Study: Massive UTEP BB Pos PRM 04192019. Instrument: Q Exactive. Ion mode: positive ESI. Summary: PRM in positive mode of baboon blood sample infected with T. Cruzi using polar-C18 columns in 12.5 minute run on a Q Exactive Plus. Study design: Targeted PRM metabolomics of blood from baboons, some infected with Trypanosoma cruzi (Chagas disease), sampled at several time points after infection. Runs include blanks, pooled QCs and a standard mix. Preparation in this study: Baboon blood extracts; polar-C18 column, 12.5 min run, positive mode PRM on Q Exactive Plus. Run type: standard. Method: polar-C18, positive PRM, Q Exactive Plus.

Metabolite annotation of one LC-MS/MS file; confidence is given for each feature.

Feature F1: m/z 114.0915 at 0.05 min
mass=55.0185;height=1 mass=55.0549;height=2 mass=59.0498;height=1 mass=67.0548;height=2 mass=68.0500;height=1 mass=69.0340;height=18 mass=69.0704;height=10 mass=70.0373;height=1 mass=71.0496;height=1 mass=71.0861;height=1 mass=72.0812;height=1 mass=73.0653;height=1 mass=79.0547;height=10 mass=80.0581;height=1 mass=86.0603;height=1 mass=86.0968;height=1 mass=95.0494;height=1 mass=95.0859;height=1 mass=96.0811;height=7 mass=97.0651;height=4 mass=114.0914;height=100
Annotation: Composition C6H12NO+; not identified further.
Peak formulas, by exact mass: 55.0549 C4H7+ (C2H5NO lost); 67.0548 C5H7+ (CH5NO lost); 68.0500 C4H6N+ (C2H6O lost); 69.0340 C4H5O+ (C2H7N lost); 69.0704 C5H9+ (CH3NO lost); 71.0496 C4H7O+ (C2H5N lost); 71.0861 C5H11+ (HNCO lost); 72.0812 C4H10N+ (C2H2O lost); 73.0653 C4H9O+ (C2H3N lost); 79.0547 C6H7+ (H2O + NH3 lost); 86.0968 C5H12N+ (CO lost); 96.0811 C6H10N+ (H2O lost); 97.0651 C6H9O+ (NH3 lost); 114.0914 C6H12NO+ (precursor)

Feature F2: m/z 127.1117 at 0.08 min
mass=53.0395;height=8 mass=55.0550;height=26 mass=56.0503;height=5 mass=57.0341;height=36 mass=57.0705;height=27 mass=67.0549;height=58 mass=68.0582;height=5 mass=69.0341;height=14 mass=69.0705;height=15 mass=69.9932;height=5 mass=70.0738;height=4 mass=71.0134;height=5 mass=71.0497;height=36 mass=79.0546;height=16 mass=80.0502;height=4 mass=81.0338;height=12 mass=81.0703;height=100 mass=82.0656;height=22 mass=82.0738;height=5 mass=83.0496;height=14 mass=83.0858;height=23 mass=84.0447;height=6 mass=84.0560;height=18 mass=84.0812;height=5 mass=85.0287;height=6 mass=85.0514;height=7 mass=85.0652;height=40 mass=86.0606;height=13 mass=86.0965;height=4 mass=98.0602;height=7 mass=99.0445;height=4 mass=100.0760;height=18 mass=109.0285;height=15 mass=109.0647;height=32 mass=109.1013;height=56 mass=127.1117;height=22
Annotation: C8H15O+; most likely C8H14O as [M+H]+. No structure assigned.
Ranked candidates for C8H14O [M+H]+: Oct-1-en-3-one, C=CC(=O)CCCCC, p=0.27; 3-ethenylhex-1-en-3-ol, C=CC(O)(C=C)CCC, p=0.05; octa-1,5-dien-4-ol, C=CCC(O)C=CCC, p=0.04; 4-methylhepta-1,6-dien-4-ol, C=CCC(C)(O)CC=C, p=0.04; something else, p=0.60
Peak formulas, by exact mass: 53.0395 C4H5+ (C4H10O lost); 55.0550 C4H7+ (C4H8O lost); 57.0341 C3H5O+ (C5H10 lost); 57.0705 C4H9+ (C4H6O lost); 67.0549 C5H7+ (C3H8O lost); 69.0341 C4H5O+ (C4H10 lost); 69.0705 C5H9+ (C3H6O lost); 71.0497 C4H7O+ (C4H8 lost); 79.0546 C6H7+ (C2H8O lost); 81.0703 C6H9+ (C2H6O lost); 83.0496 C5H7O+ (C3H8 lost); 83.0858 C6H11+ (C2H4O lost); 85.0652 C5H9O+ (C3H6 lost); 109.1013 C8H13+ (H2O lost); 127.1117 C8H15O+ (precursor)

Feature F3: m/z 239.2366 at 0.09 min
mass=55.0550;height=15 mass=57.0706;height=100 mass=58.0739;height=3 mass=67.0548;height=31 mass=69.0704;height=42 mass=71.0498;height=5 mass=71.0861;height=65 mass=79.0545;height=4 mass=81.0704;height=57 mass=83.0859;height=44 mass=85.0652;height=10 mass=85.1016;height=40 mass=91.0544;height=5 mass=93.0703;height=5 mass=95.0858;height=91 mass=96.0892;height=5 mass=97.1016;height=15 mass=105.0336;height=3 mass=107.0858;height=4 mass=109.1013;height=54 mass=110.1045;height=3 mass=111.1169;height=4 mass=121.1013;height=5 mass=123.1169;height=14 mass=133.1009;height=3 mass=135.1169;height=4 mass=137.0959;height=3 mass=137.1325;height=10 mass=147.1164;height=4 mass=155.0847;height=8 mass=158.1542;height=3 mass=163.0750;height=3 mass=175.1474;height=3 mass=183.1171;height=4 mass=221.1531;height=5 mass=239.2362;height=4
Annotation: Composition C16H31O+; not identified further. Class: Fatty Acyls.
Peak formulas, by exact mass: 55.0550 C4H7+; 57.0706 C4H9+; 67.0548 C5H7+; 69.0704 C5H9+; 71.0498 C4H7O+; 71.0861 C5H11+; 81.0704 C6H9+; 83.0859 C6H11+; 85.0652 C5H9O+; 85.1016 C6H13+; 93.0703 C7H9+; 95.0858 C7H11+; 97.1016 C7H13+; 107.0858 C8H11+; 109.1013 C8H13+; 121.1013 C9H13+; 123.1169 C9H15+; 137.1325 C10H17+; 239.2362 C16H31O+ (precursor)

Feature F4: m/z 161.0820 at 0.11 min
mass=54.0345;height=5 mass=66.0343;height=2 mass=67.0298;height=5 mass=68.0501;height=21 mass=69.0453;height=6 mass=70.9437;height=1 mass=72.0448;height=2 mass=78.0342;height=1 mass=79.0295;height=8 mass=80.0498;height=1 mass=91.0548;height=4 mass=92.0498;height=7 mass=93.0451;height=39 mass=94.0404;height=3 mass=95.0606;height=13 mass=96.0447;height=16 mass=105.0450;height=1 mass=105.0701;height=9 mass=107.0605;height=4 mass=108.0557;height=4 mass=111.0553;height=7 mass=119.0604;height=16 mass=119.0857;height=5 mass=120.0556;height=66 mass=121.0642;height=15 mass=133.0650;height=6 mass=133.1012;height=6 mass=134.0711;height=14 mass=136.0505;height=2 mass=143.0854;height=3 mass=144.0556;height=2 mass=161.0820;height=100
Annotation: Composition C8H9N4+; not identified further.
Peak formulas, by exact mass: 54.0345 C3H4N+; 67.0298 C3H3N2+ (C5H6N2 lost); 68.0501 C4H6N+ (C4H3N3 lost); 69.0453 C3H5N2+ (C5H4N2 lost); 79.0295 C4H3N2+ (C4H6N2 lost); 92.0498 C6H6N+ (C2H3N3 lost); 93.0451 C5H5N2+ (C3H4N2 lost); 94.0404 C4H4N3+ (C4H5N lost); 95.0606 C5H7N2+ (C3H2N2 lost); 107.0605 C6H7N2+ (C2H2N2 lost); 108.0557 C5H6N3+ (C3H3N lost); 119.0604 C7H7N2+ (CH2N2 lost); 120.0556 C6H6N3+ (C2H3N lost); 121.0642 C6H7N3+•; 134.0711 C7H8N3+ (HCN lost); 161.0820 C8H9N4+ (precursor)

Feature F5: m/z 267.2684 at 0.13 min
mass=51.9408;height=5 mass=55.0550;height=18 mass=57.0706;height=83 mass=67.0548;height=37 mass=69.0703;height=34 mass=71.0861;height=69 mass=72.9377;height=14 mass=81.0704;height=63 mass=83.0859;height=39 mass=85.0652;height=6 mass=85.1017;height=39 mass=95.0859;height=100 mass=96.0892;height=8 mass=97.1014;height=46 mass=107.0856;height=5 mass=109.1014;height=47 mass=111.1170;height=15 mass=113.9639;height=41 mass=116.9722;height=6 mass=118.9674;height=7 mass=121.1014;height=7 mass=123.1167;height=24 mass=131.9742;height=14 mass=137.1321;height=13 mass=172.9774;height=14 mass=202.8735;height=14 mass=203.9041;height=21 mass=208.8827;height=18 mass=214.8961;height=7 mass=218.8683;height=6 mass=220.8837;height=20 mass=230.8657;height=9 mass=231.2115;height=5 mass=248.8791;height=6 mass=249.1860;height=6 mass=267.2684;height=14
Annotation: Composition C18H35O+; not identified further.
Peak formulas, by exact mass: 55.0550 C4H7+; 57.0706 C4H9+; 67.0548 C5H7+; 69.0703 C5H9+; 71.0861 C5H11+; 81.0704 C6H9+; 83.0859 C6H11+; 85.0652 C5H9O+; 85.1017 C6H13+; 95.0859 C7H11+; 97.1014 C7H13+; 107.0856 C8H11+; 109.1014 C8H13+; 111.1170 C8H15+; 121.1014 C9H13+; 123.1167 C9H15+; 137.1321 C10H17+; 267.2684 C18H35O+ (precursor)

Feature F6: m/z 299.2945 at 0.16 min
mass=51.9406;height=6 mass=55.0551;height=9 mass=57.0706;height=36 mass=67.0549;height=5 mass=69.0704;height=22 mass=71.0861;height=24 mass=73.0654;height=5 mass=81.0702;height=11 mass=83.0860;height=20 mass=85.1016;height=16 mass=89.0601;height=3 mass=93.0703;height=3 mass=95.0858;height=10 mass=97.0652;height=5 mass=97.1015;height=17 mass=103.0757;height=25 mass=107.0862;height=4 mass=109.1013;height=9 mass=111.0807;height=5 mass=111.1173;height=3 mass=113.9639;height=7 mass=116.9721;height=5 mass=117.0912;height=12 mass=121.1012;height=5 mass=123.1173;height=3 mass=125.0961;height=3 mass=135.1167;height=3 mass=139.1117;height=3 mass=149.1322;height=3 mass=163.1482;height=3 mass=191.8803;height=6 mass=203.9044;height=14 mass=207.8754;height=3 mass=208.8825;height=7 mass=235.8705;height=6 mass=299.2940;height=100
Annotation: C19H39O2+; most likely C19H38O2 as [M+H]+. No structure assigned. Class: Fatty Acyls.
Peak formulas, by exact mass: 55.0551 C4H7+; 57.0706 C4H9+; 67.0549 C5H7+; 69.0704 C5H9+; 71.0861 C5H11+; 73.0654 C4H9O+; 81.0702 C6H9+; 83.0860 C6H11+; 85.1016 C6H13+; 93.0703 C7H9+; 95.0858 C7H11+; 97.0652 C6H9O+; 97.1015 C7H13+; 103.0757 C5H11O2+; 107.0862 C8H11+; 109.1013 C8H13+; 111.0807 C7H11O+; 111.1173 C8H15+; 117.0912 C6H13O2+; 121.1012 C9H13+; 123.1173 C9H15+; 125.0961 C8H13O+; 135.1167 C10H15+; 139.1117 C9H15O+; 149.1322 C11H17+; 163.1482 C12H19+; 299.2940 C19H39O2+ (precursor)

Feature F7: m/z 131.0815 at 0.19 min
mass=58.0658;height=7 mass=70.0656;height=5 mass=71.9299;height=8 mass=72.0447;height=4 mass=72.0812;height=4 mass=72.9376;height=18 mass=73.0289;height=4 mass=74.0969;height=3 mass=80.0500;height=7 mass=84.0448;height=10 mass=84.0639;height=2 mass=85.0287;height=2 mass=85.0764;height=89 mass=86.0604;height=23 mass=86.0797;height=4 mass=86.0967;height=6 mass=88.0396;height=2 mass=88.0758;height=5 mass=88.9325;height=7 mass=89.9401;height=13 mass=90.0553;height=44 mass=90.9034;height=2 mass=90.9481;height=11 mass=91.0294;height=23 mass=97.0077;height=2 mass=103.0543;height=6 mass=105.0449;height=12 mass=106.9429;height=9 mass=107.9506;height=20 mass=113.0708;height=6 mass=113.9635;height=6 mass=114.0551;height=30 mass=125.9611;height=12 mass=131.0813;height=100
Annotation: Composition C5H11N2O2+; not identified further.
Peak formulas, by exact mass: 58.0658 C3H8N+ (C2H3NO2 lost); 70.0656 C4H8N+ (CH3NO2 lost); 72.0447 C3H6NO+ (C2H5NO lost); 72.0812 C4H10N+ (CHNO2 lost); 73.0289 C3H5O2+ (C2H6N2 lost); 84.0448 C4H6NO+ (CH5NO lost); 85.0764 C4H9N2+ (CH2O2 lost); 86.0604 C4H8NO+ (CH3NO lost); 88.0758 C4H10NO+ (HNCO lost); 90.0553 C3H8NO2+ (C2H3N lost); 113.0708 C5H9N2O+ (H2O lost); 114.0551 C5H8NO2+ (NH3 lost); 131.0813 C5H11N2O2+ (precursor)

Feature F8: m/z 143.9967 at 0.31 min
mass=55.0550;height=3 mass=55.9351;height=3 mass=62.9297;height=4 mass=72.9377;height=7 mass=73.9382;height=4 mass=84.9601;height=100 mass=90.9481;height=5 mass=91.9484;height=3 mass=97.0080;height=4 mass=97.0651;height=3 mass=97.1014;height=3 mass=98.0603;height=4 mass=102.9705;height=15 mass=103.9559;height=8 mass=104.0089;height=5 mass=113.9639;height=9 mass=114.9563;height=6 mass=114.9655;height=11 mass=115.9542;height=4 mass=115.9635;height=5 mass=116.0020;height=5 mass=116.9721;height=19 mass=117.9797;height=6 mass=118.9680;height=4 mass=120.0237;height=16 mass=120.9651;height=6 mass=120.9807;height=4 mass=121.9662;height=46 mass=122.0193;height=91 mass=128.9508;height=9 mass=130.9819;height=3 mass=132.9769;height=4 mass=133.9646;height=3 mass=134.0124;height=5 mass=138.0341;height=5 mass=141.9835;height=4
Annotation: Not annotated.

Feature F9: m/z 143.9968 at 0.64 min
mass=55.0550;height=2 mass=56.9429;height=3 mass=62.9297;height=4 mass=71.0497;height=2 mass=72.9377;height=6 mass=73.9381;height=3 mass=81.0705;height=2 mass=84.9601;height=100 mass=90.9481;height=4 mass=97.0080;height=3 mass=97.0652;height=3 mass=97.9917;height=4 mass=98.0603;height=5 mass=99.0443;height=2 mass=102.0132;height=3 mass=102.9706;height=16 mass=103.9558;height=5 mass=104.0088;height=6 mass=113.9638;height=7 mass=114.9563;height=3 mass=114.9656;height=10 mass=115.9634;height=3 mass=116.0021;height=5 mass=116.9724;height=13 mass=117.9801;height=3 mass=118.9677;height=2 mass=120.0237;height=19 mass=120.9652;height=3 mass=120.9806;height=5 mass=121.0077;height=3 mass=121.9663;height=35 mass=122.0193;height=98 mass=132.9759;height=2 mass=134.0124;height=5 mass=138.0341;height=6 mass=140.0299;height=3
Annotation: No annotation.

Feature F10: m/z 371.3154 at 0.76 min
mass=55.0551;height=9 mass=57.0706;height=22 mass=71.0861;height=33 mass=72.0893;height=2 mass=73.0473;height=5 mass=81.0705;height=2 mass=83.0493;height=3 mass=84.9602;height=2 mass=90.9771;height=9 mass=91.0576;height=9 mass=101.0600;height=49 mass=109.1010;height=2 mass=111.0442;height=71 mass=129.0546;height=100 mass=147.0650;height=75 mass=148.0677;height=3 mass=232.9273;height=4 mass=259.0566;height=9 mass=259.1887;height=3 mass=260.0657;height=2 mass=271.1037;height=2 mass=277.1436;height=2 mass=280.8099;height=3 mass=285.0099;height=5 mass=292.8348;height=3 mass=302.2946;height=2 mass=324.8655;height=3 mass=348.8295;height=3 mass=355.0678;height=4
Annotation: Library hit: Di(2-ethylhexyl) adipate; C22H42O4; [M+H]+; CCCCC(CC)COC(=O)CCCCC(=O)OCC(CC)CCCC. Compound class: Lipids and lipid-like molecules > Fatty Acyls.
Peak formulas, by exact mass: 55.0551 C4H7+; 57.0706 C4H9+; 71.0861 C5H11+; 83.0493 C5H7O+; 101.0600 C5H9O2+; 111.0442 C6H7O2+; 129.0546 C6H9O3+; 147.0650 C6H11O4+

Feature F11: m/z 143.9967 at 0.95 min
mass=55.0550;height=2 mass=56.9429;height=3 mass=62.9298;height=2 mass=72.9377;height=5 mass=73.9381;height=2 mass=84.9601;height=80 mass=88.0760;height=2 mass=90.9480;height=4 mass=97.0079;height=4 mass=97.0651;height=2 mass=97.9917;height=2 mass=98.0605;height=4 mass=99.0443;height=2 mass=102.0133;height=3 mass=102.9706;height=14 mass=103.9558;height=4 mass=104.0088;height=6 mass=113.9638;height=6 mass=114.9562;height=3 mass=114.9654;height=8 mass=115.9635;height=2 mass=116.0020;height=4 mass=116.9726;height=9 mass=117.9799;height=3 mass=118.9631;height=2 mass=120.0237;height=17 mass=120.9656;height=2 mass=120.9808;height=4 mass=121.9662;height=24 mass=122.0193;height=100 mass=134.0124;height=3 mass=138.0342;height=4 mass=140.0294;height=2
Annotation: Not annotated.

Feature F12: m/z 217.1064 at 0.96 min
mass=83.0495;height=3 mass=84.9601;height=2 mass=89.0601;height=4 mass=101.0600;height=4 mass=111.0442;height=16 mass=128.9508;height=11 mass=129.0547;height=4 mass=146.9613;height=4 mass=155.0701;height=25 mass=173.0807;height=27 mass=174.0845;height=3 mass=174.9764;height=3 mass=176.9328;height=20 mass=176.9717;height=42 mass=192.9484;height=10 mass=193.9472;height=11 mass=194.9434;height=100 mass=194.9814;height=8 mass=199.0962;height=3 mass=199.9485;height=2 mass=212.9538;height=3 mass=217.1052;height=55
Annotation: No confident match or formula.

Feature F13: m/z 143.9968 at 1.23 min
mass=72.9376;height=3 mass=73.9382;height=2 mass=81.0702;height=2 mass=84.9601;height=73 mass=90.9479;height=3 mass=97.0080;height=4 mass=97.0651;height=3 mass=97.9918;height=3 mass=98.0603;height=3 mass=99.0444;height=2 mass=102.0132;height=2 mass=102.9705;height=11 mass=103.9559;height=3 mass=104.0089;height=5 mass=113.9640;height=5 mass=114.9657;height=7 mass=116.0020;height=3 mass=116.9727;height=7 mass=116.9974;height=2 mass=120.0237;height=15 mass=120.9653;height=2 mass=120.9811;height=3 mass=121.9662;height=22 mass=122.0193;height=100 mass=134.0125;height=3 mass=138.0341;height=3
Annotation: Unknown.

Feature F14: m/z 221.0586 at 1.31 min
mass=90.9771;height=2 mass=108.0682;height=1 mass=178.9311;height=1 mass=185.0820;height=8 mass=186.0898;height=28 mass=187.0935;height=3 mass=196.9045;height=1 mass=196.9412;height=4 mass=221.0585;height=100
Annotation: C10H10ClN4+; most likely C10H9ClN4 as [M+H]+. No structure assigned.
Ranked candidates for C10H9ClN4 [M+H]+: 4-N-(5-chloropyrimidin-2-yl)benzene-1,4-diamine, Nc1ccc(Nc2ncc(Cl)cn2)cc1, p=0.23; Nc1ccc(Nc2nccc(Cl)n2)cc1 (in silico), p=0.12; 4-N-(6-chloropyridazin-3-yl)benzene-1,4-diamine, Nc1ccc(Nc2ccc(Cl)nn2)cc1, p=0.03; something else, p=0.62
Peak formulas, by exact mass: 185.0820 C10H9N4+ (HCl lost); 186.0898 C10H10N4+•; 221.0585 C10H10ClN4+ (precursor)

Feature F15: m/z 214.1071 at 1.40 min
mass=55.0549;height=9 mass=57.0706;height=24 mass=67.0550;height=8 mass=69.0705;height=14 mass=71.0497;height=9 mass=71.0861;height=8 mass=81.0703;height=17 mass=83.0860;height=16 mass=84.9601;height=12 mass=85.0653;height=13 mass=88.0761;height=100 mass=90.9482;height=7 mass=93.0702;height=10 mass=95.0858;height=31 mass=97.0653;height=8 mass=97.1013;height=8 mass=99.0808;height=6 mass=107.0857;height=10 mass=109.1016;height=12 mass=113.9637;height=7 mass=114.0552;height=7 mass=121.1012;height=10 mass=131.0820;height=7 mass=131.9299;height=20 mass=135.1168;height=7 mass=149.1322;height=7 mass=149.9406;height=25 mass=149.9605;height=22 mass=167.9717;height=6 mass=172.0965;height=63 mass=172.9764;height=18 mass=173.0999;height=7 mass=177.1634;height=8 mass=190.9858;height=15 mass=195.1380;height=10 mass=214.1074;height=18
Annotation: Composition C10H16NO4+; not identified further.
Peak formulas, by exact mass: 55.0549 C4H7+; 57.0706 C4H9+; 67.0550 C5H7+; 69.0705 C5H9+; 71.0497 C4H7O+; 71.0861 C5H11+; 81.0703 C6H9+; 83.0860 C6H11+; 85.0653 C5H9O+; 93.0702 C7H9+; 95.0858 C7H11+; 97.0653 C6H9O+; 97.1013 C7H13+; 99.0808 C6H11O+; 107.0857 C8H11+; 109.1016 C8H13+; 121.1012 C9H13+ (CH3NO4 lost); 172.0965 C8H14NO3+ (C2H2O lost); 214.1074 C10H16NO4+ (precursor)

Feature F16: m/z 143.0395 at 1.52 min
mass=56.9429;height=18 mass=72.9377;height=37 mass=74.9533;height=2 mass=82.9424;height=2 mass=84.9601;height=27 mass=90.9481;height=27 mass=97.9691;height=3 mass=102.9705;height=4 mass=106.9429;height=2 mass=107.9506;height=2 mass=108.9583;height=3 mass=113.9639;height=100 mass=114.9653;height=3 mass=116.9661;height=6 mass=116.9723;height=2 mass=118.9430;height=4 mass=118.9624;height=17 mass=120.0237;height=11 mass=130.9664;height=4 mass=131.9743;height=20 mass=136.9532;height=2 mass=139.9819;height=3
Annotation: Unknown.

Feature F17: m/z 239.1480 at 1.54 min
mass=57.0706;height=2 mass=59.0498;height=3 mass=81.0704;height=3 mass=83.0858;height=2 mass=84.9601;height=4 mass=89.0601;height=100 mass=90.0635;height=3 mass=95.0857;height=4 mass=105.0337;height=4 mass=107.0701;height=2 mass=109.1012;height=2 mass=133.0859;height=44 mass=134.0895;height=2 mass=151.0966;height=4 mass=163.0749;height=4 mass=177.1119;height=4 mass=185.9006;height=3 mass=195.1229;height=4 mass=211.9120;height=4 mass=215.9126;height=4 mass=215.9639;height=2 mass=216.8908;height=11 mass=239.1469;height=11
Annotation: Best ion formula, uncertain: C10H23O6+.
Peak formulas, by exact mass: 89.0601 C4H9O2+; 95.0857 C7H11+; 105.0337 C7H5O+; 133.0859 C6H13O3+; 177.1119 C8H17O4+ (C2H6O2 lost); 195.1229 C8H19O5+ (C2H4O lost); 239.1469 C10H23O6+ (precursor)

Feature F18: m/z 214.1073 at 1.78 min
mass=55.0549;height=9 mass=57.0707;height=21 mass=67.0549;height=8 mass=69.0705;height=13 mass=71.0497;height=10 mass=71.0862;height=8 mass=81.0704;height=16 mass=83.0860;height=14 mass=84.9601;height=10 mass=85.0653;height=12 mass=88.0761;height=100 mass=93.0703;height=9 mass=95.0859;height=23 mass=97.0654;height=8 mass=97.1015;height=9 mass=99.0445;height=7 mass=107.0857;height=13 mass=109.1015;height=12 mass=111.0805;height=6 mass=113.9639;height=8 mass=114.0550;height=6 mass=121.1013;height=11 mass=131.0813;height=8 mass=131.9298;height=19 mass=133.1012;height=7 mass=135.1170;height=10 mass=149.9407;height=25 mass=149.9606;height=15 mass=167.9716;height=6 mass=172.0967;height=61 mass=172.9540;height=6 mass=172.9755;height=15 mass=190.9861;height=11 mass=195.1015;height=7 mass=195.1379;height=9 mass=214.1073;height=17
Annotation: Composition C10H16NO4+; not identified further.
Peak formulas, by exact mass: 55.0549 C4H7+; 57.0707 C4H9+; 67.0549 C5H7+; 69.0705 C5H9+; 71.0497 C4H7O+; 71.0862 C5H11+; 81.0704 C6H9+; 83.0860 C6H11+; 85.0653 C5H9O+; 93.0703 C7H9+; 95.0859 C7H11+; 97.0654 C6H9O+; 97.1015 C7H13+; 99.0445 C5H7O2+; 107.0857 C8H11+; 109.1015 C8H13+; 111.0805 C7H11O+; 121.1013 C9H13+ (CH3NO4 lost); 172.0967 C8H14NO3+ (C2H2O lost); 214.1073 C10H16NO4+ (precursor)
